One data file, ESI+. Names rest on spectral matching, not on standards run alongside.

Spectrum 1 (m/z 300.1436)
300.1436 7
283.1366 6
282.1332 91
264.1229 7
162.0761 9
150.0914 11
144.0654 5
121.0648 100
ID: C14H22NO6+; most likely C14H21NO6 as [M+H]+. No structure assigned. It comes off at 22 s.
Assigned peaks: 300.1436 = C14H22NO6+ precursor; 282.1332 = C14H20NO5+ loss of H2O; 264.1229 = C14H18NO4+ loss of 2 H2O; 162.0761 = C6H12NO4+ loss of C8H10O2; 150.0914 = C9H12NO+ loss of C5H10O5; 144.0654 = C6H10NO3+ loss of C8H12O3; 121.0648 = C8H9O+ loss of C6H13NO5
Ranked candidates for C14H21NO6 [M+H]+: 0.06 Oc1ccc(CCNCC2(O)OCC(O)C(O)C2O)cc1 (in silico); 0.05 OCC1OC(O)(CNCCc2ccc(O)cc2)C(O)C1O (in silico); 0.89 something else

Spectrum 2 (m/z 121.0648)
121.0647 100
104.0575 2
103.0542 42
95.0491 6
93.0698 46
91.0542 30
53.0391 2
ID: Ion formula C8H9O+; adduct and structure open. It comes off at 23 s.
Assigned peaks: 121.0647 = C8H9O+ precursor; 103.0542 = C8H7+ loss of H2O; 95.0491 = C6H7O+ loss of C2H2; 93.0698 = C7H9+ loss of CO; 91.0542 = C7H7+ loss of CH2O; 53.0391 = C4H5+ loss of C4H4O

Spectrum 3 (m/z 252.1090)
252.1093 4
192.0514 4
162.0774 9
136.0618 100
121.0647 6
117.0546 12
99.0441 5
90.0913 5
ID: Deoxyadenosine, C10H13N5O3, [M+H]+, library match (level 2). SMILES C1(CO)OC(n2cnc3c(N)ncnc32)CC1O. (Purine nucleosides). It comes off at 23 s.
Assigned peaks: 252.1093 = C10H14N5O3+ precursor; 136.0618 = C5H6N5+ protonated adenine; 117.0546 = C5H9O3+ from *C1CC(O)C(CO)O1; 99.0441 = C5H7O2+ loss of C5H7N5O

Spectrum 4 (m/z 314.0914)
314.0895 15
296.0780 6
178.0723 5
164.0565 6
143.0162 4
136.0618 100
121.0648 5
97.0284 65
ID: Tentative: 5'-Deoxy-5'-(methylsulfinyl)adenosine (C11H15N5O4S, [M+H]+), OC1C(O)C(CS(C)=O)OC1n1cnc2c(N)ncnc21, or a close isomer. Compound class: 5'-deoxyribonucleosides. It comes off at 24 s.
Assigned peaks: 314.0895 = C11H16N5O4S+ precursor; 178.0723 = C7H8N5O+ loss of C4H8O3S; 164.0565 = C6H6N5O+ loss of C5H10O3S; 143.0162 = C6H7O2S+ loss of C5H9N5O2; 136.0618 = C5H6N5+ loss of C6H10O4S; 97.0284 = C5H5O2+

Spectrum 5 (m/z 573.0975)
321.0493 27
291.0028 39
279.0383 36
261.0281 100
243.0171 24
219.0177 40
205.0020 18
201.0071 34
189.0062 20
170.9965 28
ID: No confident match or formula. It comes off at 25 s.

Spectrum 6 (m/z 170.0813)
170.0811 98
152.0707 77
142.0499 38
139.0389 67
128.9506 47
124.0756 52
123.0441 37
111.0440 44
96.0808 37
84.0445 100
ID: Ion formula C8H12NO3+; adduct and structure open. It comes off at 26 s.
Assigned peaks: 170.0811 = C8H12NO3+ precursor; 152.0707 = C8H10NO2+ loss of H2O; 142.0499 = C6H8NO3+ loss of C2H4; 139.0389 = C7H7O3+ loss of CH5N; 124.0756 = C7H10NO+ loss of CH2O2; 123.0441 = C7H7O2+ loss of CH5NO; 111.0440 = C6H7O2+ loss of C2H5NO; 96.0808 = C6H10N+ loss of C2H2O3; 84.0445 = C4H6NO+ loss of C4H6O2

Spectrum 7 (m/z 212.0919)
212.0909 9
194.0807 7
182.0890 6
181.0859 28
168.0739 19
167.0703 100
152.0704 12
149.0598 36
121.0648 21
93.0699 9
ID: C10H14NO4+; most likely C10H13NO4 as [M+H]+. No structure assigned. It comes off at 27 s.
Assigned peaks: 212.0909 = C10H14NO4+ precursor; 194.0807 = C10H12NO3+ loss of H2O; 167.0703 = C9H11O3+ loss of CH3NO; 152.0704 = C8H10NO2+ loss of C2H4O2; 149.0598 = C9H9O2+ loss of CH5NO2; 121.0648 = C8H9O+ loss of C2H5NO3; 93.0699 = C7H9+ loss of C3H5NO4
Ranked candidates for C10H13NO4 [M+H]+: 0.20 COc1cc(CCN=O)cc(OC)c1O (in silico); 0.80 something else

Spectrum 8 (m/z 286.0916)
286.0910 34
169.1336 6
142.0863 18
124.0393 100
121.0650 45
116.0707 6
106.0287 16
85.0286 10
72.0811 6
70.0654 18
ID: Ion formula C12H16NO7+; adduct and structure open. It comes off at 27 s.
Assigned peaks: 286.0910 = C12H16NO7+ precursor; 142.0863 = C7H12NO2+ loss of C5H4O5; 124.0393 = C6H6NO2+ loss of C6H10O5; 121.0650 = C8H9O+ loss of C4H7NO6; 116.0707 = C5H10NO2+ loss of C7H6O5; 106.0287 = C6H4NO+ loss of C6H12O6; 85.0286 = C4H5O2+; 72.0811 = C4H10N+; 70.0654 = C4H8N+

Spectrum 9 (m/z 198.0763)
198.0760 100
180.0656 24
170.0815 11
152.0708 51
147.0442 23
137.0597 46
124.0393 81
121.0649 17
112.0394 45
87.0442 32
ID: Ion formula C9H12NO4+; adduct and structure open. Possibly formed in the source. It comes off at 28 s.
Assigned peaks: 198.0760 = C9H12NO4+ precursor; 180.0656 = C9H10NO3+ loss of H2O; 170.0815 = C8H12NO3+ loss of CO; 152.0708 = C8H10NO2+ loss of CH2O2; 137.0597 = C8H9O2+ loss of CH3NO2; 124.0393 = C6H6NO2+ loss of C3H6O2; 121.0649 = C8H9O+ loss of CH3NO3; 112.0394 = C5H6NO2+ loss of C4H6O2; 87.0442 = C4H7O2+ loss of C5H5NO2

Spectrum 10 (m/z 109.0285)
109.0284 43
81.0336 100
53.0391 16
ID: Ion formula C6H5O2+; adduct and structure open. It comes off at 28 s.
Assigned peaks: 109.0284 = C6H5O2+ precursor; 81.0336 = C5H5O+ loss of CO; 53.0391 = C4H5+ loss of C2O2

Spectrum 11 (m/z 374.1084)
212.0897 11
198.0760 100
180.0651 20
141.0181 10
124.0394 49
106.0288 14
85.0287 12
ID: Ion formula C15H20NO10+; adduct and structure open. Class: Organooxygen compounds. It comes off at 29 s.
Assigned peaks: 198.0760 = C9H12NO4+ loss of C6H8O6; 180.0651 = C9H10NO3+ loss of C6H10O7; 141.0181 = C6H5O4+; 124.0394 = C6H6NO2+; 106.0288 = C6H4NO+; 85.0287 = C4H5O2+

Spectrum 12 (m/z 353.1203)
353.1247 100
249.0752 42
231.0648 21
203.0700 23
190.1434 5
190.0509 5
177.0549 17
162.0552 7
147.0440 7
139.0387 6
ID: Not annotated. It comes off at 31 s.

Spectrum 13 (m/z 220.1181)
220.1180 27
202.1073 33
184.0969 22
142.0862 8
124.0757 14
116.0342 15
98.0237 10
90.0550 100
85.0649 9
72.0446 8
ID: [M+H]+, C9H17NO5, C(=O)(NCCC(=O)O)C(O)C(C)(C)CO, pantothenic acid [level 2]. Belongs to Organic oxygen compounds > Organooxygen compounds. It comes off at 33 s.
Assigned peaks: 220.1180 = C9H18NO5+ precursor; 202.1073 = C9H16NO4+ loss of H2O; 184.0969 = C9H14NO3+ loss of 2 H2O; 142.0862 = C7H12NO2+ loss of C2H6O3; 124.0757 = C7H10NO+ loss of C2H8O4; 116.0342 = C4H6NO3+ from *C(=O)NCCC(=O)O; 98.0237 = C4H4NO2+ loss of C5H14O3; 90.0550 = C3H8NO2+ loss of C6H10O3; 85.0649 = C5H9O+ loss of C4H9NO4; 72.0446 = C3H6NO+ loss of C6H12O4

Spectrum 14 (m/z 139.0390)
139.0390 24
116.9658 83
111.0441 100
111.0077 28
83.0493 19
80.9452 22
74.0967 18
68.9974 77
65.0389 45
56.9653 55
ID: Ion formula C7H7O3+; adduct and structure open. It comes off at 35 s.
Assigned peaks: 139.0390 = C7H7O3+ precursor; 111.0441 = C6H7O2+ loss of CO; 111.0077 = C5H3O3+ loss of C2H4; 83.0493 = C5H7O+ loss of C2O2; 68.9974 = C3HO2+ loss of C4H6O; 65.0389 = C5H5+ loss of C2H2O3
Ranked candidates for C7H6O3 [M+H]+: 0.18 3,6-dihydroxycyclohepta-2,4,6-trien-1-one, O=c1cc(O)ccc(O)c1; 0.05 O=c1ccc(O)ccc1O (in silico); 0.77 something else

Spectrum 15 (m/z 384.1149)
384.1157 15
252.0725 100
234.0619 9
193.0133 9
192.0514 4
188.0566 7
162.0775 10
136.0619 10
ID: Putatively S-N6-succinyladenosine (C14H17N5O8, [M+H]+): O=C(O)CC(Nc1ncnc2c1ncn2C1OC(CO)C(O)C1O)C(=O)O. (Nucleosides, nucleotides, and analogues / Purine nucleosides). It comes off at 36 s.
Assigned peaks: 384.1157 = C14H18N5O8+ precursor; 252.0725 = C9H10N5O4+ from *n1cnc2c(NC(CC(=O)O)C(=O)O)ncnc21; 234.0619 = C9H8N5O3+ loss of C5H10O5; 192.0514 = C7H6N5O2+ loss of C7H12O6; 188.0566 = C8H6N5O+ loss of C6H12O7; 162.0775 = C7H8N5+; 136.0619 = C5H6N5+ protonated adenine

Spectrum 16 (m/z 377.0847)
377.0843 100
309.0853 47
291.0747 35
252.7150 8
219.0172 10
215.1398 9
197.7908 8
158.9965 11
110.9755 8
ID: No annotation. It comes off at 37 s.

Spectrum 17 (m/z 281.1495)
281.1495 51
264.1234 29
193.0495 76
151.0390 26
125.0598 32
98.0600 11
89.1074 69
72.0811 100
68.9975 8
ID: C14H21N2O4+; most likely C14H20N2O4 as [M+H]+. No structure assigned. It comes off at 39 s.
Assigned peaks: 281.1495 = C14H21N2O4+ precursor; 264.1234 = C14H18NO4+ loss of NH3; 193.0495 = C10H9O4+ loss of C4H12N2; 151.0390 = C8H7O3+ loss of C6H14N2O; 125.0598 = C7H9O2+ loss of C7H12N2O2; 98.0600 = C5H8NO+ loss of C9H13NO3; 89.1074 = C4H13N2+ loss of C10H8O4; 72.0811 = C4H10N+; 68.9975 = C3HO2+
Ranked candidates for C14H20N2O4 [M+H]+: 0.16 COc1cc(C(=O)CC(=O)NCCCCN)ccc1O (in silico); 0.84 something else

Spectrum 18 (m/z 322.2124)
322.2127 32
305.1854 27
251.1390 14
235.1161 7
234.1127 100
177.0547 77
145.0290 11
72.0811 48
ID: C17H28N3O3+; most likely C17H27N3O3 as [M+H]+. No structure assigned. Class: Phenols. It comes off at 39 s.
Assigned peaks: 322.2127 = C17H28N3O3+ precursor; 305.1854 = C17H25N2O3+ loss of NH3; 251.1390 = C13H19N2O3+ loss of C4H9N; 234.1127 = C13H16NO3+ loss of C4H12N2; 177.0547 = C10H9O3+ loss of C7H19N3; 145.0290 = C9H5O2+ loss of C8H23N3O; 72.0811 = C4H10N+
Ranked candidates for C17H27N3O3 [M+H]+: 0.18 COc1cc(C=CC(=O)NCCCNCCCCN)ccc1O (in silico); 0.16 COc1cc(C=CC(=O)NCCCCNCCCN)ccc1O; 0.66 something else

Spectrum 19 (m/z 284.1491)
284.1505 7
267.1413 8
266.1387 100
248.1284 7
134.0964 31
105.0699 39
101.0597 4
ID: C14H22NO5+; most likely C14H21NO5 as [M+H]+. No structure assigned. It comes off at 40 s.
Assigned peaks: 284.1505 = C14H22NO5+ precursor; 266.1387 = C14H20NO4+ loss of H2O; 248.1284 = C14H18NO3+ loss of 2 H2O; 134.0964 = C9H12N+ loss of C5H10O5; 105.0699 = C8H9+ loss of C6H13NO5; 101.0597 = C5H9O2+ loss of C9H13NO3
Ranked candidates for C14H21NO5 [M+H]+: 0.14 3,4,5,6-tetrahydroxy-2-(2-phenylethylamino)hexanal, O=CC(NCCc1ccccc1)C(O)C(O)C(O)CO; 0.05 OCC1OC(O)(CNCCc2ccccc2)C(O)C1O (in silico); 0.05 OC1COC(O)(CNCCc2ccccc2)C(O)C1O (in silico); 0.03 OCC1(O)OC(CNCCc2ccccc2)C(O)C1O; 0.73 something else

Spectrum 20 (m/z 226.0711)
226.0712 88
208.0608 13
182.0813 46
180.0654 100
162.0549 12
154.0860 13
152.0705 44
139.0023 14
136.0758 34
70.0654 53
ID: C10H12NO5+; most likely C10H11NO5 as [M+H]+. No structure assigned. It comes off at 42 s.
Assigned peaks: 226.0712 = C10H12NO5+ precursor; 208.0608 = C10H10NO4+ loss of H2O; 182.0813 = C9H12NO3+ loss of CO2; 180.0654 = C9H10NO3+ loss of CH2O2; 162.0549 = C9H8NO2+ loss of CH2O2 + H2O; 154.0860 = C8H12NO2+ loss of C2O3; 152.0705 = C8H10NO2+ loss of C2H2O3; 136.0758 = C8H10NO+ loss of C2H2O4; 70.0654 = C4H8N+ loss of C6H4O5

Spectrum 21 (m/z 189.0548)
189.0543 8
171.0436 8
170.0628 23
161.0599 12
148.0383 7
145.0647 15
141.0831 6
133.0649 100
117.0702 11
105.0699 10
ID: Ion formula C11H9O3+; adduct and structure open. It comes off at 43 s.
Assigned peaks: 189.0543 = C11H9O3+ precursor; 171.0436 = C11H7O2+ loss of H2O; 161.0599 = C10H9O2+ loss of CO; 145.0647 = C10H9O+ loss of CO2; 133.0649 = C9H9O+ loss of C2O2; 117.0702 = C9H9+ loss of C2O3; 105.0699 = C8H9+ loss of C3O3

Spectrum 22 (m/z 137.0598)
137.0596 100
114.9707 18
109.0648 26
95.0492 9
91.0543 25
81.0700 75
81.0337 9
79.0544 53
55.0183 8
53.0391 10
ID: Ion formula C8H9O2+; adduct and structure open. It comes off at 44 s.
Assigned peaks: 137.0596 = C8H9O2+ precursor; 109.0648 = C7H9O+ loss of CO; 95.0492 = C6H7O+ loss of C2H2O; 91.0543 = C7H7+ loss of CH2O2; 81.0700 = C6H9+ loss of C2O2; 81.0337 = C5H5O+ loss of C3H4O; 79.0544 = C6H7+ loss of C2H2O2; 55.0183 = C3H3O+ loss of C5H6O; 53.0391 = C4H5+ loss of C4H4O2

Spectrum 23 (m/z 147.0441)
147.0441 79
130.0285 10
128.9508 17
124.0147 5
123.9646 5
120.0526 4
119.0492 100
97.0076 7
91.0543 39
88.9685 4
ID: Ion formula C9H7O2+; adduct and structure open. It comes off at 45 s.
Assigned peaks: 147.0441 = C9H7O2+ precursor; 119.0492 = C8H7O+ loss of CO; 91.0543 = C7H7+ loss of C2O2

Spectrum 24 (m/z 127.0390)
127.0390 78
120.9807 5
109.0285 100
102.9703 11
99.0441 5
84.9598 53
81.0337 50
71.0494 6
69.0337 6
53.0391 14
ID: Ion formula C6H7O3+; adduct and structure open. It comes off at 49 s.
Assigned peaks: 127.0390 = C6H7O3+ precursor; 109.0285 = C6H5O2+ loss of H2O; 99.0441 = C5H7O2+ loss of CO; 81.0337 = C5H5O+ loss of CH2O2; 71.0494 = C4H7O+ loss of C2O2; 69.0337 = C4H5O+ loss of C2H2O2; 53.0391 = C4H5+ loss of C2H2O3

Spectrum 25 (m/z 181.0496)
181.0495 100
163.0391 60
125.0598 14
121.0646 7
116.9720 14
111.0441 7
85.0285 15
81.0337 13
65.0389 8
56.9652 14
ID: Ion formula C9H9O4+; adduct and structure open. It comes off at 50 s.
Assigned peaks: 181.0495 = C9H9O4+ precursor; 163.0391 = C9H7O3+ loss of H2O; 125.0598 = C7H9O2+ loss of C2O2; 111.0441 = C6H7O2+ loss of C3H2O2; 85.0285 = C4H5O2+ loss of C5H4O2; 81.0337 = C5H5O+ loss of C4H4O3; 65.0389 = C5H5+ loss of C4H4O4

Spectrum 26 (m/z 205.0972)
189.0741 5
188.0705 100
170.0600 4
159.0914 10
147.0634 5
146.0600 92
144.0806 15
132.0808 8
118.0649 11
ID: [M+H]+ of Tryptophan (C11H12N2O2); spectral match. NC(Cc1c[nH]c2ccccc12)C(=O)O The isomer O=C(O)CNCc1c[nH]c2ccccc12 fits about as well. Belongs to Organoheterocyclic compounds > Indoles and derivatives. It comes off at 54 s.
Assigned peaks: 188.0705 = C11H10NO2+ loss of NH3; 170.0600 = C11H8NO+ loss of H2O + NH3; 159.0914 = C10H11N2+ loss of CH2O2; 146.0600 = C9H8NO+ loss of C2H5NO; 144.0806 = C10H10N+ loss of CH3NO2; 132.0808 = C9H10N+ loss of C2H3NO2; 118.0649 = C8H8N+ loss of C3H5NO2

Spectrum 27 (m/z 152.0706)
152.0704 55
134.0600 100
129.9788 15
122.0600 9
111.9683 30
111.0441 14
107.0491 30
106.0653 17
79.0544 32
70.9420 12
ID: Ion formula C8H10NO2+; adduct and structure open. It comes off at 55 s.
Assigned peaks: 152.0704 = C8H10NO2+ precursor; 134.0600 = C8H8NO+ loss of H2O; 122.0600 = C7H8NO+ loss of CH2O; 111.0441 = C6H7O2+ loss of C2H3N; 107.0491 = C7H7O+ loss of CH3NO; 106.0653 = C7H8N+ loss of CH2O2; 79.0544 = C6H7+ loss of C2H3NO2

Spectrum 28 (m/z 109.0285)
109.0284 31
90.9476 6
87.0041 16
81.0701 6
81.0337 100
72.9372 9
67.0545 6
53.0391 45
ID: Ion formula C6H5O2+; adduct and structure open. It comes off at 58 s.
Assigned peaks: 109.0284 = C6H5O2+ precursor; 81.0337 = C5H5O+ loss of CO; 53.0391 = C4H5+ loss of C2O2
Ranked candidates: 0.09 5-Hydroxymethyl-2-furancarboxaldehyde, O=Cc1ccc(CO)o1 as [M+H-H2O]+; 0.04 pyrylium-3-carbaldehyde, O=Cc1ccc[o+]c1 as [M]+; 0.04 1,4-benzoquinone, O=C1C=CC(=O)C=C1 as [M+H]+; 0.04 4-oxohexa-2,5-dienoic acid, C=CC(=O)C=CC(=O)O as [M+H-H2O]+; 0.79 something else

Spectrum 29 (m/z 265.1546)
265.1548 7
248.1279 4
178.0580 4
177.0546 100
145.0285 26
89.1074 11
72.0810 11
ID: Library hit: Feruloylputrescine; C14H20N2O3; [M+H]+; COc1cc(C=CC(=O)NCCCCN)ccc1O. Class: Phenylpropanoids and polyketides > Cinnamic acids and derivatives. It comes off at 59 s.
Assigned peaks: 265.1548 = C14H21N2O3+ precursor; 248.1279 = C14H18NO3+ loss of NH3; 177.0546 = C10H9O3+ feruloyl acylium; 145.0285 = C9H5O2+ loss of C5H16N2O; 89.1074 = C4H13N2+ from *NCCCCN; 72.0810 = C4H10N+ from *CCCCN

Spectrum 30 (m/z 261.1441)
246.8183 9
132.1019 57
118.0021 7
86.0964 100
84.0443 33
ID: C11H21N2O5+; most likely C11H20N2O5 as [M+H]+. No structure assigned. Class: Carboxylic acids and derivatives. It comes off at 61 s.
Assigned peaks: 132.1019 = C6H14NO2+ loss of C5H7NO3; 86.0964 = C5H12N+ loss of C6H9NO5; 84.0443 = C4H6NO+ loss of C7H15NO4
Ranked candidates for C11H20N2O5 [M+H]+: 0.19 gamma-Glutamylleucine, CC(C)CC(NC(=O)CCC(N)C(=O)O)C(=O)O; 0.11 gamma-Glu-Ile, CCC(C)C(NC(=O)CCC(N)C(=O)O)C(=O)O; 0.09 Glu-Leu, CC(C)CC(NC(=O)C(N)CCC(=O)O)C(=O)O; 0.61 something else

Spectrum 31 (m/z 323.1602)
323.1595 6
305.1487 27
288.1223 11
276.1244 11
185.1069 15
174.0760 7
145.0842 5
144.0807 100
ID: C16H23N2O5+; most likely C16H22N2O5 as [M+H]+. No structure assigned. It comes off at 65 s.
Assigned peaks: 323.1595 = C16H23N2O5+ precursor; 305.1487 = C16H21N2O4+ loss of H2O; 288.1223 = C16H18NO4+ loss of H2O + NH3; 185.1069 = C12H13N2+ loss of C4H10O5; 174.0760 = C7H12NO4+ loss of C9H11NO; 144.0807 = C10H10N+ loss of C6H13NO5
Ranked candidates for C16H22N2O5 [M+H]+: 0.07 OCC1OC(O)C(NCCc2c[nH]c3ccccc23)C(O)C1O (in silico); 0.06 NCCc1cn(C2OC(CO)C(O)C(O)C2O)c2ccccc12; 0.03 OCC1OC(NCCc2c[nH]c3ccccc23)C(O)C(O)C1O (in silico); 0.84 something else

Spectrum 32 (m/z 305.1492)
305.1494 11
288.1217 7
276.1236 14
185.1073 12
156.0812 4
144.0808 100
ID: Ion formula C16H21N2O4+; adduct and structure open. It comes off at 66 s.
Assigned peaks: 305.1494 = C16H21N2O4+ precursor; 276.1236 = C15H18NO4+ loss of CH3N; 185.1073 = C12H13N2+ loss of C4H8O4; 156.0812 = C11H10N+ loss of C5H11NO4; 144.0808 = C10H10N+ loss of C6H11NO4

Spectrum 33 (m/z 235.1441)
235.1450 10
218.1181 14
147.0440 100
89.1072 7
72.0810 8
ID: Tentative: Coumaroyl putrescin (C13H18N2O2, [M+H]+), NCCCCNC(=O)C=Cc1ccc(O)cc1, or a close isomer. Compound class: Phenylpropanoids and polyketides / Cinnamic acids and derivatives. It comes off at 68 s.
Assigned peaks: 235.1450 = C13H19N2O2+ precursor; 218.1181 = C13H16NO2+ loss of NH3; 147.0440 = C9H7O2+ loss of C4H12N2; 89.1072 = C4H13N2+ loss of C9H6O2

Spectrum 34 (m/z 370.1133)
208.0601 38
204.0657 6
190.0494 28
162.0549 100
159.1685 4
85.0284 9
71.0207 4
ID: Ion formula C16H20NO9+; adduct and structure open. It comes off at 72 s.
Assigned peaks: 208.0601 = C10H10NO4+ loss of C6H10O5; 204.0657 = C11H10NO3+ loss of C5H10O6; 190.0494 = C10H8NO3+ loss of C6H12O6; 162.0549 = C9H8NO2+; 85.0284 = C4H5O2+

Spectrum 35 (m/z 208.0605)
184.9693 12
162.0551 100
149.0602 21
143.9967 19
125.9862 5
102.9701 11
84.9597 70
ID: Ion formula C10H10NO4+; adduct and structure open. Possibly formed in the source. It comes off at 73 s.
Assigned peaks: 162.0551 = C9H8NO2+ loss of CH2O2; 149.0602 = C9H9O2+ loss of CHNO2

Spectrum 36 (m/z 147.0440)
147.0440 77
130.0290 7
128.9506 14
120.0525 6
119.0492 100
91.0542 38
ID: Ion formula C9H7O2+; adduct and structure open. It comes off at 75 s.
Assigned peaks: 147.0440 = C9H7O2+ precursor; 119.0492 = C8H7O+ loss of CO; 91.0542 = C7H7+ loss of C2O2

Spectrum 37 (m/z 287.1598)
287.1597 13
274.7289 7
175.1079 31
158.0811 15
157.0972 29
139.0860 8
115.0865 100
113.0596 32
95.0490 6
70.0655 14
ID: C13H23N2O5+; most likely C13H22N2O5 as [M+H]+. No structure assigned. Class: Carboxylic acids and derivatives. It comes off at 75 s.
Assigned peaks: 287.1597 = C13H23N2O5+ precursor; 175.1079 = C7H15N2O3+ loss of C6H8O2; 158.0811 = C7H12NO3+ loss of C6H11NO2; 157.0972 = C7H13N2O2+ loss of C6H10O3; 139.0860 = C7H11N2O+ loss of C6H12O4; 115.0865 = C5H11N2O+ loss of C8H12O4; 113.0596 = C6H9O2+ loss of C7H14N2O3; 95.0490 = C6H7O+ loss of C7H16N2O4; 70.0655 = C4H8N+
Ranked candidates for C13H22N2O5 [M+H]+: 0.16 CC(=O)NC(CCCNC(=O)C=C(C)CCO)C(=O)O (in silico); 0.03 CC(=O)CCCC(=O)NCCCC(NC(C)=O)C(=O)O (in silico); 0.81 something else

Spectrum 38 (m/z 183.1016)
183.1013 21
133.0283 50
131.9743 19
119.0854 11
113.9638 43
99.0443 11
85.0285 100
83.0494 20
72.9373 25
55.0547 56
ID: Ion formula C10H15O3+; adduct and structure open. It comes off at 79 s.
Assigned peaks: 183.1013 = C10H15O3+ precursor; 119.0854 = C9H11+ loss of CH2O2 + H2O; 99.0443 = C5H7O2+ loss of C5H8O; 85.0285 = C4H5O2+ loss of C6H10O; 83.0494 = C5H7O+ loss of C5H8O2; 55.0547 = C4H7+ loss of C6H8O3

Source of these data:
Source given for the study: C57BL/6N
Mass spectrometer: Q Exactive
Time: surgery
Method: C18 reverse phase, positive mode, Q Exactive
Extract: methanol-water (1:1)
Material: rodent bedding
Latitude and longitude as deposited: 42.06 N, 87.67 W
Study: ONR Primary - Stool
